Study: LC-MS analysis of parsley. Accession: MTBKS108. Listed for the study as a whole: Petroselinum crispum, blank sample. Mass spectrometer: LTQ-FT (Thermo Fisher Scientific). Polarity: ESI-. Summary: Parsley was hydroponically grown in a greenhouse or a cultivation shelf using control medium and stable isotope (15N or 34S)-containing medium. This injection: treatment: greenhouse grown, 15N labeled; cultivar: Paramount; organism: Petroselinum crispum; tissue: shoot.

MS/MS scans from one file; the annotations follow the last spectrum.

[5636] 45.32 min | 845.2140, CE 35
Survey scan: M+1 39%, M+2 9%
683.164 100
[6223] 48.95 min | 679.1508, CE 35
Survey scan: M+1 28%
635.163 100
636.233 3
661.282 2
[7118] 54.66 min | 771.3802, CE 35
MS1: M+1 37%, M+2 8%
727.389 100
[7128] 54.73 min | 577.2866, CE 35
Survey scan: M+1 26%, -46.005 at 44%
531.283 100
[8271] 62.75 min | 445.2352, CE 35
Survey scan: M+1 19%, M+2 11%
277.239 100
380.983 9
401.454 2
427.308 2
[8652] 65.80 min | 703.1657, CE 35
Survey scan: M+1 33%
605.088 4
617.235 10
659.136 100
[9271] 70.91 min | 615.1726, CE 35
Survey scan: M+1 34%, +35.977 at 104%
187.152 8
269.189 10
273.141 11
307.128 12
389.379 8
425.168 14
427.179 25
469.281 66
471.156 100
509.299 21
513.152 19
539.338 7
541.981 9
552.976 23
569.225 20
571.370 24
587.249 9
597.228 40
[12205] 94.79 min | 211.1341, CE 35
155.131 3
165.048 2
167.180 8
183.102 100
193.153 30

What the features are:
5636 (845.2140): The ion is C39H41O21-.
Assigned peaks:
  683.164 = C33H31O16-
6223 (679.1508): The ion is C30H31O18-.
Assigned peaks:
  635.163 = C29H31O16- loss of CO2
7118 (771.3802): The ion is C38H59O16-.
Assigned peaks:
  727.389 = C37H59O14- loss of CO2
7128 (577.2866): The ion is C27H45O13-.
Assigned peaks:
  531.283 = C26H43O11- loss of CH2O2
8271 (445.2352): Ion C22H38O7P-; neutral C22H39O7P, RDBE 4; structure open.
Assigned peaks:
  277.239 = C15H33O4-
8652 (703.1657): Formula C28H33FN2O18 ([M-H]-), rings plus double bonds: 13. No structure assigned.
Assigned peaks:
  659.136 = C26H28FN2O17- loss of C2H4O
9271 (615.1726): Not annotated.
12205 (211.1341): The ion is C12H19O3-.
Assigned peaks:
  183.102 = C10H15O3- loss of C2H4
